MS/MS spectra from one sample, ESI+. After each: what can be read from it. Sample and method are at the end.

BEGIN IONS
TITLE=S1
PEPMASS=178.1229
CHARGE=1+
88.0219 1
91.0544 12 C7H7+ loss of C4H9NO
119.0494 40 C8H7O+ loss of C3H9N
150.0272 2
178.1230 100 precursor
END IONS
Ion formula C11H16NO+; adduct and structure open. RT = 9.0 min.
Chance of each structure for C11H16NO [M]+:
- trimethyl(phenacyl)azanium, C[N+](C)(C)CC(=O)c1ccccc1 0.16
- none of these 0.84

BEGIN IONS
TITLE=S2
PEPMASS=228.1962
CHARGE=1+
81.0701 40 C6H9+
83.0858 37 C6H11+
85.0650 4 C5H9O+
93.0700 12 C7H9+
95.0857 100 C7H11+
97.0650 11 C6H9O+
97.1015 27 C7H13+
105.0700 5 C8H9+
107.0856 4 C8H11+
109.1015 73 C8H13+
111.0806 11 C7H11O+
111.1171 4 C8H15+
119.0856 17 C9H11+
121.1013 5 C9H13+
123.0805 4
123.1170 5 C9H15+
128.9509 10
133.1017 24 C10H13+ loss of C3H13NO2
137.0965 10
147.1171 15 C11H15+ loss of C2H11NO2
149.1329 11 C11H17+ loss of C2H9NO2
151.1484 13 C11H19+ loss of C2H7NO2
163.9402 17
175.1485 100 C13H19+ loss of 2 H2O + NH3
181.9510 12
193.1590 42 C13H21O+ loss of H2O + NH3
211.1700 13 C13H23O2+ loss of NH3
228.1972 22 precursor
END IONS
Ion formula C13H26NO2+; adduct and structure open. Class: Fatty Acyls. RT = 8.4 min

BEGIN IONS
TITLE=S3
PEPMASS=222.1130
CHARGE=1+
91.0542 9 C7H7+
119.0495 31 C8H7O+
135.0442 9 C8H7O2+ loss of C4H9NO
141.0099 1
163.0395 18 C9H7O3+ loss of C3H9N
163.0758 8 C10H11O2+ loss of C2H5NO
178.1230 33 C11H16NO+ loss of CO2
222.1130 100 precursor
END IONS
Ion formula C12H16NO3+; adduct and structure open. RT = 8.9 min

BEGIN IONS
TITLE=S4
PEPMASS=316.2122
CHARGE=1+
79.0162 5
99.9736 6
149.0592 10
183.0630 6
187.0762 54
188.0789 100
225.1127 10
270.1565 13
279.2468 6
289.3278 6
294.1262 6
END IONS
Unassigned. RT = 8.4 min

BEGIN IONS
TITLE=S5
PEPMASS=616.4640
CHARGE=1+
115.0756 9 C6H11O2+
117.0912 100 C6H13O2+
172.8521 2
175.1332 39 C9H19O3+
233.1756 13 C12H25O4+
291.2170 3
447.3495 4
END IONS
[M+NH4]+ of C30H62O11: PPG (10), CC(O)COC(C)COC(C)COC(C)COC(C)COC(C)COC(C)COC(C)COC(C)COC(C)CO, or an isomer much like it. Class: Organooxygen compounds. RT = 9.0 min.
Chance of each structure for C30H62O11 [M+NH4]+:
- PPG (10), CC(O)COC(C)COC(C)COC(C)COC(C)COC(C)COC(C)COC(C)COC(C)COC(C)CO 0.48
- CC(O)COC(C)COC(C)COC(C)COC(C)COCC(C)OCC(C)OCC(C)OCC(C)OCC(C)O 0.10
- none of these 0.42

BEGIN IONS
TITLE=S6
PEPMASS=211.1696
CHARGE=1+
79.0546 8 C6H7+
80.9480 8
81.0702 56 C6H9+
83.0858 38 C6H11+
91.0544 9 C7H7+
93.0700 27 C7H9+
95.0857 100 C7H11+
97.0651 14 C6H9O+
97.1014 35 C7H13+
105.0338 26
105.0700 36 C8H9+
107.0858 12 C8H11+
109.1013 71 C8H13+
111.0800 11 C7H11O+
119.0856 40
121.1014 16 C9H13+ loss of C4H10O2
123.1169 9 C9H15+ loss of C4H8O2
128.9513 9
133.1014 35 C10H13+ loss of C3H10O2
135.1172 15 C10H15+ loss of C3H8O2
147.1171 24 C11H15+ loss of C2H8O2
149.0600 39
151.1483 14 C11H19+ loss of C2H4O2
175.1488 48 C13H19+ loss of 2 H2O
193.1054 10
193.1223 10
193.1585 28 C13H21O+ loss of H2O
211.1695 36 precursor
END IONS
Ion formula C13H23O2+; adduct and structure open. RT = 8.3 min

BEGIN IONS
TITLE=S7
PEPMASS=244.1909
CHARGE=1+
79.0546 6 C6H7+
81.0702 46 C6H9+
83.0858 58 C6H11+
85.0650 5 C5H9O+
93.0703 14 C7H9+
95.0856 25 C7H11+
97.0652 7 C6H9O+
97.1014 55 C7H13+
99.0809 5 C6H11O+
100.0763 3
107.0858 29 C8H11+
109.1015 6 C8H13+
111.0810 11 C7H11O+
111.1172 11 C8H15+
114.0919 2
121.1013 39 C9H13+
123.1172 6 C9H15+
125.0964 8 C8H13O+
135.1170 7 C10H15+
139.1120 2
163.1485 100 C12H19+ loss of CH7NO3
180.1752 2
181.1590 83 C12H21O+ loss of CH5NO2
198.1855 15 C12H24NO+ loss of CH2O2
226.1805 9 C13H24NO2+ loss of H2O
226.2164 2
227.1652 7 C13H23O3+ loss of NH3
244.1911 14 precursor
END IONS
Ion formula C13H26NO3+; adduct and structure open. RT = 8.7 min

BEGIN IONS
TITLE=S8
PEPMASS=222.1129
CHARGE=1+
91.0544 12 C7H7+
102.0450 1
118.0420 2
119.0494 34 C8H7O+
135.0442 9 C8H7O2+ loss of C4H9NO
145.0644 2 C10H9O+ loss of C2H7NO2
163.0392 21 C9H7O3+ loss of C3H9N
163.0756 3 C10H11O2+ loss of C2H5NO
178.1230 32 C11H16NO+ loss of CO2
222.1131 100 precursor
END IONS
Ion formula C12H16NO3+; adduct and structure open. RT = 8.6 min

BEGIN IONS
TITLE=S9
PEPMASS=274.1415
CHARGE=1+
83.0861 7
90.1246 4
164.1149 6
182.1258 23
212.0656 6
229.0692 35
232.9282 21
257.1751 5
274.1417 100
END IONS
Unassigned. RT = 8.4 min

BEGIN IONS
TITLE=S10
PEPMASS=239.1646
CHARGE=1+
81.0337 40 C5H5O+
81.0702 21 C6H9+
83.0858 22 C6H11+
89.0600 28
91.0543 19 C7H7+
93.0702 10 C7H9+
95.0494 12 C6H7O+
95.0856 21 C7H11+
97.0653 8 C6H9O+
105.0336 33 C7H5O+
109.1013 11 C8H13+
111.0806 19 C7H11O+
119.0858 20 C9H11+
121.1012 12 C9H13+
123.0805 22 C8H11O+
133.0859 8
133.1016 25 C10H13+
157.1018 10 C12H13+ loss of C2H10O3
161.1320 11 C12H17+ loss of C2H6O3
163.0754 24
175.1121 25 C12H15O+ loss of C2H8O2
179.1427 9 C12H19O+ loss of C2H4O2
193.1233 44 C12H17O2+ loss of C2H6O
193.1596 11 C13H21O+ loss of CH2O2
197.1538 85 C12H21O2+ loss of C2H2O
211.1703 19 C13H23O2+ loss of CO
221.1542 48 C14H21O2+ loss of H2O
239.1649 100 precursor
END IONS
Ion formula C14H23O3+; adduct and structure open. RT = 8.8 min

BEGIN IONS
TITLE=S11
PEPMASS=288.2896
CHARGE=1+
85.1016 3 C6H13+
88.0759 24
95.0855 1
102.0552 1
106.0865 23
120.0659 2
120.1024 1
165.1134 1
207.1015 1
225.1132 2
242.2481 16 C15H32NO+ loss of C2H6O
253.1798 2
270.2434 3
288.2896 100 precursor
END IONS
Ion formula C17H38NO2+; adduct and structure open. Class: Fatty Acyls. RT = 8.7 min

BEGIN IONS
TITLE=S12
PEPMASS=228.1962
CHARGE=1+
79.0545 5 C6H7+
81.0702 40 C6H9+
83.0858 37 C6H11+
85.0651 6 C5H9O+
91.0544 4 C7H7+
93.0701 13 C7H9+
95.0857 100 C7H11+
97.0650 9 C6H9O+
97.1014 28 C7H13+
105.0701 7 C8H9+
107.0857 8 C8H11+
109.1014 67 C8H13+
111.0807 11 C7H11O+
111.1170 5 C8H15+
119.0858 20 C9H11+
121.1013 5 C9H13+
123.0805 5 C8H11O+
123.1170 9 C9H15+
133.1014 23 C10H13+ loss of C3H13NO2
135.1171 8 C10H15+ loss of C3H11NO2
137.0963 10
147.1171 15 C11H15+ loss of C2H11NO2
149.1329 7 C11H17+ loss of C2H9NO2
151.1484 13 C11H19+ loss of C2H7NO2
175.1485 84 C13H19+ loss of 2 H2O + NH3
193.1590 38 C13H21O+ loss of H2O + NH3
211.1697 12 C13H23O2+ loss of NH3
228.1962 17 precursor
END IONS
Ion formula C13H26NO2+; adduct and structure open. Class: Fatty Acyls. RT = 8.3 min

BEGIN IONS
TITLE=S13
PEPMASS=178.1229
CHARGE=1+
91.0544 12 C7H7+ loss of C4H9NO
94.0652 1
119.0494 38 C8H7O+ loss of C3H9N
122.0603 6 C7H8NO+ loss of C4H8
178.1230 100 precursor
END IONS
Ion C11H16NO+, likely [M+H]+ of C11H15NO; structure open. RT = 8.6 min

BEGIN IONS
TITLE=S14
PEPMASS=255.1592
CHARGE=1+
79.0545 6 C6H7+
81.0702 12 C6H9+
83.0494 22 C5H7O+
85.0651 3
93.0701 14 C7H9+
95.0496 3
95.0857 7 C7H11+
97.0649 10 C6H9O+
99.0442 3
107.0857 12 C8H11+
109.1015 21 C8H13+
111.0443 77 C6H7O2+
111.0807 21 C7H11O+
119.0859 9 C9H11+
121.1015 17 C9H13+
125.0598 4
131.0856 8 C10H11+
135.1170 38 C10H15+
145.1014 22 C11H13+
147.1176 8 C11H15+
149.0964 7 C10H13O+
153.1277 86 C10H17O+
163.1121 83 C11H15O+ loss of C3H8O3
173.0966 15 C12H13O+ loss of C2H10O3
181.1227 100 C11H17O2+ loss of C3H6O2
191.1069 82 C12H15O2+ loss of C2H8O2
209.1177 22 C12H17O3+ loss of C2H6O
227.1284 90 C12H19O4+ loss of C2H4
END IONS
Ion formula C14H23O4+; adduct and structure open. RT = 8.4 min

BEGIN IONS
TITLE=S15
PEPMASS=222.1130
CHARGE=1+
83.9407 1
91.0546 11 C7H7+
95.8869 1
107.0499 2 C7H7O+
119.0494 34 C8H7O+
135.0440 8 C8H7O2+ loss of C4H9NO
163.0392 25 C9H7O3+ loss of C3H9N
163.0760 6 C10H11O2+ loss of C2H5NO
178.1230 42 C11H16NO+ loss of CO2
222.1131 100 precursor
END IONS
Ion formula C12H16NO3+; adduct and structure open. RT = 8.8 min

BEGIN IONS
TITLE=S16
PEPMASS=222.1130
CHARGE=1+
91.0545 12 C7H7+
119.0495 32 C8H7O+
135.0443 13 C8H7O2+ loss of C4H9NO
163.0394 22 C9H7O3+ loss of C3H9N
163.0755 7 C10H11O2+ loss of C2H5NO
178.1232 36 C11H16NO+ loss of CO2
222.1131 100 precursor
END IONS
Ion formula C12H16NO3+; adduct and structure open. RT = 8.4 min

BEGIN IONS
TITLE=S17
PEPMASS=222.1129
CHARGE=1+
91.0543 9 C7H7+
119.0494 38 C8H7O+
130.0352 1
135.0440 9 C8H7O2+ loss of C4H9NO
163.0390 23 C9H7O3+ loss of C3H9N
163.0759 10 C10H11O2+ loss of C2H5NO
178.1230 38 C11H16NO+ loss of CO2
222.1129 100 precursor
END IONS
Ion formula C12H16NO3+; adduct and structure open. RT = 9.0 min

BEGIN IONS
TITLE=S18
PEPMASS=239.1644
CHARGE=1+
79.0546 29 C6H7+
81.0702 45 C6H9+
83.0858 28 C6H11+
89.0600 16
91.0545 29 C7H7+
93.0702 38 C7H9+
95.0857 68 C7H11+
97.1015 15 C7H13+
105.0337 48
105.0702 31 C8H9+
107.0857 36 C8H11+
109.1016 51 C8H13+
119.0857 72 C9H11+
121.1014 30 C9H13+
123.0804 38 C8H11O+
133.1013 34 C10H13+
135.0800 12
137.0965 29 C9H13O+
147.1170 12 C11H15+ loss of C3H8O3
149.1329 10 C11H17+ loss of C3H6O3
151.1485 12
163.0752 50
175.1483 100 C13H19+ loss of CH2O2 + H2O
185.1331 33 C14H17+ loss of 3 H2O
193.1236 14
193.1589 33 C13H21O+ loss of CH2O2
203.1437 26 C14H19O+ loss of 2 H2O
221.1537 15 C14H21O2+ loss of H2O
END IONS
Level 3: related to the [M+H-H2O]+ ion of Brassylic acid, O=C(O)CCCCCCCCCCCC(=O)O, with +C (+12.0000 Da). Ion formula C14H23O3+. The link is tentative. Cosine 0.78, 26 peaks. RT = 8.7 min

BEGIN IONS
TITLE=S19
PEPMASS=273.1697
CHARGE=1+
81.0702 7 C6H9+
83.0494 9 C5H7O+
83.0858 5 C6H11+
93.0701 7 C7H9+
95.0858 12 C7H11+
97.0650 5 C6H9O+
107.0859 7 C8H11+
109.1015 21 C8H13+
111.0442 44 C6H7O2+
111.0808 11 C7H11O+
121.1014 9 C9H13+
131.0855 4 C10H11+
135.1171 18 C10H15+
145.1014 11 C11H13+
147.1171 8 C11H15+
149.0959 7 C10H13O+
153.1277 35 C10H17O+
163.1121 50 C11H15O+
173.0966 10 C12H13O+
175.1485 13 C13H19+ loss of CH6O5
181.1228 66 C11H17O2+ loss of C3H8O3
191.1070 72 C12H15O2+ loss of C2H10O3
193.1589 11 C13H21O+ loss of CH4O4
209.1176 17 C12H17O3+ loss of C2H8O2
211.1696 6 C13H23O2+ loss of CH2O3
227.1284 100 C12H19O4+ loss of C2H6O
228.1962 32
255.1600 10 C14H23O4+ loss of H2O
END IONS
Ion C14H25O5+, likely [M+H]+ of C14H24O5; structure open. RT = 8.4 min

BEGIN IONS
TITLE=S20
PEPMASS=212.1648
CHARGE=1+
79.0547 3
81.0702 14 C6H9+
83.0857 31 C6H11+
88.9529 30
93.0700 16 C7H9+
95.0857 9 C7H11+
96.0812 3
97.0651 10 C6H9O+
97.1014 3 C7H13+
100.0760 4 C5H10NO+
106.9632 3
107.0856 15 C8H11+
109.1016 4 C8H13+
111.0805 6 C7H11O+
114.0917 3
121.1015 13 C9H13+ loss of C3H9NO2
128.1065 3
129.9791 4
135.1168 4 C10H15+ loss of C2H7NO2
147.9900 14
149.1329 57 C11H17+ loss of CH5NO2
159.1168 4 C12H15+ loss of 2 H2O + NH3
166.1594 75 C11H20N+ loss of CH2O2
167.1431 18 C11H19O+ loss of CH3NO
176.1512 3
184.1702 14 C11H22NO+ loss of CO
194.1544 4 C12H20NO+ loss of H2O
212.1646 100 precursor
END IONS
Ion formula C12H22NO2+; adduct and structure open. RT = 8.4 min

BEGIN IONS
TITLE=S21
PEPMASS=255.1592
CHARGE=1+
81.0700 2
95.0857 5 C7H11+
97.0650 2
97.1013 2
107.0858 3
109.1013 14 C8H13+
111.0806 10 C7H11O+
121.1014 2
125.0603 6 C7H9O2+
125.0962 3
135.0804 2
137.0962 5 C9H13O+
139.0756 39 C8H11O2+
149.1325 8 C11H17+
151.1486 6 C11H19+
153.0909 2
163.0746 1
167.1434 5 C11H19O+ loss of C3H4O3
181.0864 5 C10H13O3+ loss of C4H10O
191.1423 2
193.1588 4 C13H21O+ loss of CH2O3
195.1383 90 C12H19O2+ loss of C2H4O2
199.0960 2
209.1183 4 C12H17O3+ loss of C2H6O
209.1532 2
219.1394 2
237.1487 4 C14H21O3+ loss of H2O
255.1581 100 precursor
END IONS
Ion formula C14H23O4+; adduct and structure open. RT = 8.5 min

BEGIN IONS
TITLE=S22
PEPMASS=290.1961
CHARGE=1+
81.0701 2
83.0495 3 C5H7O+
93.0702 2 C7H9+
95.0857 1 C7H11+
109.1015 7 C8H13+
111.0443 21 C6H7O2+
111.0806 3 C7H11O+
119.0857 3 C9H11+
121.1014 3 C9H13+
131.0856 2
135.1171 7 C10H15+
145.1013 4 C11H13+
147.1168 4 C11H15+
149.0967 3 C10H13O+
153.1278 16 C10H17O+
163.1121 27 C11H15O+
173.0964 6 C12H13O+
181.1226 38 C11H17O2+
191.1071 45 C12H15O2+ loss of C2H13NO3
209.1176 16 C12H17O3+ loss of C2H11NO2
213.1684 1
227.1284 100 C12H19O4+ loss of C2H9NO
255.1595 45 C14H23O4+ loss of H2O + NH3
END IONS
Level 3: related to the [M+NH4]+ ion of 4-Oxododecanedioic acid, O=C(O)CCCCCCCC(=O)CCC(=O)O, with +C2H4 (+28.0313 Da). Ion C14H28NO5+, neutral C14H24O5. The formula is firmer than the structure. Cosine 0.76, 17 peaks. RT = 8.4 min

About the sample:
Acquired on: Q-Exactive
Method: Q-Exactive LC-MS/MS
Run type: blank
Project: DOM Scripps Pier - 02162016
Tags: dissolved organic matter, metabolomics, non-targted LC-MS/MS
